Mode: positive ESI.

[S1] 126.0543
strong: [126.054 [precursor]]
weak: [53.038 [C4H5+], 54.000, 54.034 [C3H4N+], 55.018 [C3H3O+], 55.054 [C4H7+], 56.049 [C3H6N+], 57.033 [C3H5O+], 58.065, 68.997 [C3HO2+], 70.065 [C4H8N+], 71.012 [C3H3O2+], 80.049 [C5H6N+], 81.033 [C5H5O+], 91.010, 98.059 [C5H8NO+], 108.044 [C6H6NO+], 109.028 [C6H5O2+]]
ID: Likely formula C6H7NO2 ([M+H]+, ion C6H8NO2+). Retention time: 121 s. Collision energy 35.
Candidates for C6H7NO2 [M+H]+, with the chance of each: 2-methyl-4H-1,4-oxazepin-5-one, CC1=CNC(=O)C=CO1 6%; Cc1occc(=O)c1N (in silico) 4%; Cc1c(N)occc1=O (in silico) 3%; something else 87%

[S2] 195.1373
strong: [89.059, 149.107]
weak: [63.939, 81.069 [C6H9+], 93.069 [C7H9+], 133.085, 134.050, 167.117]
ID: Likely formula C12H18O2 ([M+H]+, ion C12H19O2+). Retention time: 134 s. Collision energy 35.
Candidates for C12H18O2 [M+H]+, with the chance of each: C=C(C)C1CC=C(C)C(OC(C)=O)C1 38%; (4-prop-1-en-2-ylcyclohexen-1-yl)methyl acetate, C=C(C)C1CC=C(COC(C)=O)CC1 7%; Myrtenyl acetate, CC(=O)OCC1=CCC2CC1C2(C)C 3%; 2,7-dimethyl-11-oxatricyclo[6.2.1.02,6]undec-9-en-6-ol, CC1C2C=CC(O2)C2(C)CCCC12O 3%; something else 49%

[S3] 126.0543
strong: [126.054 [precursor]]
weak: [53.038 [C4H5+], 54.033 [C3H4N+], 55.017 [C3H3O+], 55.054 [C4H7+], 56.049 [C3H6N+], 57.033 [C3H5O+], 58.065, 68.997 [C3HO2+], 70.065 [C4H8N+], 71.012 [C3H3O2+], 71.049 [C4H7O+], 80.049 [C5H6N+], 81.033 [C5H5O+], 83.036, 98.059 [C5H8NO+], 108.044 [C6H6NO+], 109.028 [C6H5O2+]]
ID: Composition C6H8NO2+; not identified further. May be an in-source fragment. Retention time: 139 s. Collision energy 35.

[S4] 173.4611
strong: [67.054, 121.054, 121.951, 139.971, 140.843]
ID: No confident match or formula. Retention time: 121 s. Collision energy 35.

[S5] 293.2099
strong: [67.054 [C5H7+], 69.069 [C5H9+], 79.054 [C6H7+], 81.070 [C6H9+], 83.109, 91.054 [C7H7+], 93.069 [C7H9+], 95.085 [C7H11+], 101.059 [C5H9O2+], 105.069 [C8H9+], 127.974, 137.095 [C9H13O+], 145.853, 233.734, 267.878, 272.065, 275.200 [C18H27O2+], 293.210 [precursor]]
ID: Composition C18H29O3+; not identified further. Retention time: 123 s. Collision energy 35.

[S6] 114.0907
strong: [114.091 [precursor]]
weak: [55.017 [C3H3O+], 55.054 [C4H7+], 58.028 [C2H4NO+], 59.996, 67.054 [C5H7+], 68.049 [C4H6N+], 69.069 [C5H9+], 70.065 [C4H8N+], 72.080 [C4H10N+], 79.054 [C6H7+], 86.060 [C4H8NO+], 96.080 [C6H10N+], 97.064 [C6H9O+]]
ID: Composition C6H12NO+; not identified further. Retention time: 136 s. Collision energy 35.

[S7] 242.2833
strong: [57.070 [C4H9+], 242.283 [precursor]]
weak: [70.065, 71.085 [C5H11+], 188.105]
ID: Composition C16H36N+; not identified further. Likely class: Organonitrogen compounds. Retention time: 133 s. Collision energy 35.

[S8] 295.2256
strong: [67.054 [C5H7+], 69.069 [C5H9+], 71.085 [C5H11+], 79.054 [C6H7+], 81.069 [C6H9+], 91.053 [C7H7+], 93.069 [C7H9+], 95.085 [C7H11+], 97.064 [C6H9O+], 97.101 [C7H13+], 109.101 [C8H13+], 119.085 [C9H11+], 163.111 [C11H15O+], 277.215 [C18H29O2+]]
weak: [95.049 [C6H7O+], 105.069 [C8H9+], 125.095 [C8H13O+], 151.111 [C10H15O+]]
ID: Composition C18H31O3+; not identified further. Retention time: 132 s. Collision energy 35.

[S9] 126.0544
strong: [126.054 [precursor]]
weak: [53.038 [C4H5+], 54.033 [C3H4N+], 55.017 [C3H3O+], 55.054 [C4H7+], 56.049 [C3H6N+], 57.033 [C3H5O+], 68.997 [C3HO2+], 69.906, 69.951, 70.065 [C4H8N+], 71.012 [C3H3O2+], 80.049 [C5H6N+], 81.033 [C5H5O+], 98.060 [C5H8NO+], 108.044 [C6H6NO+], 109.028 [C6H5O2+], 112.091]
ID: Likely formula C6H7NO2 ([M+H]+, ion C6H8NO2+). Retention time: 128 s. Collision energy 35.
Candidates for C6H7NO2 [M+H]+, with the chance of each: 2-methyl-4H-1,4-oxazepin-5-one, CC1=CNC(=O)C=CO1 6%; Cc1occc(=O)c1N (in silico) 4%; Cc1c(N)occc1=O (in silico) 3%; something else 87%

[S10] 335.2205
strong: [79.054 [C6H7+], 81.069 [C6H9+], 91.054 [C7H7+], 93.069 [C7H9+], 102.883, 105.070 [C8H9+], 115.069, 117.070 [C9H9+], 144.959, 191.142 [C13H19O+], 297.088, 299.199 [C20H27O2+], 335.218 [precursor]]
ID: Composition C20H31O4+; not identified further. Likely class: Fatty Acyls. Retention time: 125 s. Collision energy 35.
Candidates, with the chance of each: PGI2, CCCCCC(O)C=CC1C(O)CC2OC(=CCCCC(=O)O)CC21 as [M+H-H2O]+ 30%; PGD2 (LMFA03010004), CCCCCC(O)C=CC1C(=O)CC(O)C1CC=CCCCC(=O)O as [M+H-H2O]+ 15%; CCCCCCC=CC1C(=O)C=CC1CC=CCCC(O)C(=O)O as [M+H]+ 6%; Prostaglandin H2, CCCCCC(O)C=CC1C2CC(OO2)C1CC=CCCCC(=O)O as [M+H-H2O]+ 4%; something else 45%

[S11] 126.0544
strong: [126.054 [precursor]]
weak: [53.038 [C4H5+], 54.033 [C3H4N+], 55.017 [C3H3O+], 55.054 [C4H7+], 56.049 [C3H6N+], 57.033 [C3H5O+], 58.065, 68.997 [C3HO2+], 70.065 [C4H8N+], 71.012 [C3H3O2+], 80.049 [C5H6N+], 81.033 [C5H5O+], 84.044 [C4H6NO+], 86.015, 98.059 [C5H8NO+], 108.044 [C6H6NO+], 109.028 [C6H5O2+]]
ID: Composition C6H8NO2+; not identified further. Retention time: 131 s. Collision energy 35.

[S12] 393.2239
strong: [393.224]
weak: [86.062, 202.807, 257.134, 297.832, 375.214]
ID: No annotation. Retention time: 132 s. Collision energy 35.

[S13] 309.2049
strong: [59.049 [C3H7O+], 79.054 [C6H7+], 81.033 [C5H5O+], 81.069 [C6H9+], 109.064 [C7H9O+], 273.183 [C18H25O2+], 291.194 [C18H27O3+], 309.205 [precursor]]
weak: [62.996, 67.054 [C5H7+], 91.054 [C7H7+], 93.069 [C7H9+], 95.049 [C6H7O+], 95.085 [C7H11+], 107.049 [C7H7O+], 135.080 [C9H11O+], 187.110, 260.921]
ID: Composition C18H29O4+; not identified further. Retention time: 122 s. Collision energy 35.

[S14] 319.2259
strong: [71.049 [C4H7O+], 71.085 [C5H11+], 91.054 [C7H7+], 93.069 [C7H9+], 105.069 [C8H9+], 116.864, 117.069 [C9H9+], 117.112, 129.069 [C10H9+], 162.000, 164.815, 301.215 [C20H29O2+]]
ID: Composition C20H31O3+; not identified further. Retention time: 127 s. Collision energy 35.

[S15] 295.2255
strong: [57.070 [C4H9+], 67.054 [C5H7+], 69.069 [C5H9+], 71.085 [C5H11+], 79.054 [C6H7+], 81.069 [C6H9+], 83.085 [C6H11+], 91.054 [C7H7+], 93.069 [C7H9+], 95.048 [C6H7O+], 95.085 [C7H11+], 105.069 [C8H9+], 107.085 [C8H11+], 109.101 [C8H13+], 119.085 [C9H11+], 151.111 [C10H15O+], 277.215 [C18H29O2+], 295.225 [precursor]]
ID: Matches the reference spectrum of FA 18:3;O: C18H30O3, ion [M+H]+. Compound class: fatty acid. Retention time: 130 s. Collision energy 35.

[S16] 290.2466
strong: [219.173 [C15H23O+]]
weak: [57.070 [C4H9+], 72.080 [C4H10N+], 203.142 [C14H19O+], 273.280]
ID: Composition C19H32NO+; not identified further. Likely class: Benzene and substituted derivatives. Retention time: 138 s. Collision energy 35.

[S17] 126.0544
strong: [126.054 [precursor]]
weak: [53.038 [C4H5+], 54.033 [C3H4N+], 55.018 [C3H3O+], 55.054 [C4H7+], 56.049 [C3H6N+], 57.033 [C3H5O+], 58.065, 68.997 [C3HO2+], 70.065 [C4H8N+], 71.012 [C3H3O2+], 80.049 [C5H6N+], 81.033 [C5H5O+], 84.044 [C4H6NO+], 84.959, 98.059 [C5H8NO+], 108.044 [C6H6NO+], 109.028 [C6H5O2+]]
ID: Composition C6H8NO2+; not identified further. Retention time: 135 s. Collision energy 35.

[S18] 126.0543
strong: [126.054 [precursor]]
weak: [53.038 [C4H5+], 54.033 [C3H4N+], 54.035, 55.017 [C3H3O+], 55.054 [C4H7+], 56.049 [C3H6N+], 57.033 [C3H5O+], 68.997 [C3HO2+], 70.065 [C4H8N+], 71.012 [C3H3O2+], 80.049 [C5H6N+], 81.033 [C5H5O+], 84.959, 98.059 [C5H8NO+], 108.044 [C6H6NO+], 109.028 [C6H5O2+]]
ID: Likely formula C6H7NO2 ([M+H]+, ion C6H8NO2+). Retention time: 124 s. Collision energy 35.
Candidates for C6H7NO2 [M+H]+, with the chance of each: 2-methyl-4H-1,4-oxazepin-5-one, CC1=CNC(=O)C=CO1 6%; Cc1occc(=O)c1N (in silico) 4%; Cc1c(N)occc1=O (in silico) 3%; something else 87%

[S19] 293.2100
strong: [67.054 [C5H7+], 79.054 [C6H7+], 81.069 [C6H9+], 83.049 [C5H7O+], 83.085 [C6H11+], 95.049 [C6H7O+], 101.059 [C5H9O2+], 107.085 [C8H11+], 109.100 [C8H13+], 131.085 [C10H11+], 151.111 [C10H15O+], 163.111 [C11H15O+], 176.992, 275.199 [C18H27O2+], 293.209 [precursor]]
ID: Composition C18H29O3+; not identified further. Retention time: 120 s. Collision energy 35.

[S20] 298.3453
strong: [298.345 [precursor]]
weak: [57.069 [C4H9+], 58.065 [C3H8N+], 65.041, 68.945, 70.065, 71.085 [C5H11+], 72.080 [C4H10N+], 87.043, 114.007, 129.101, 158.189 [C10H24N+], 176.175, 186.220 [C12H28N+], 263.045, 286.730]
ID: Composition C20H44N+; not identified further. Likely class: Organonitrogen compounds. Retention time: 132 s. Collision energy 35.

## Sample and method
Source: Homo sapiens
Mass spectrometer: Obitrap ID-X Tribrid
Sample metadata: decomposition stage: Fresh; clinical group: deceased body donor; method: HILIC, positive ESI, metabolomics; time: 2-10 days (fresh, pre-placement); material: tibial bone
Title: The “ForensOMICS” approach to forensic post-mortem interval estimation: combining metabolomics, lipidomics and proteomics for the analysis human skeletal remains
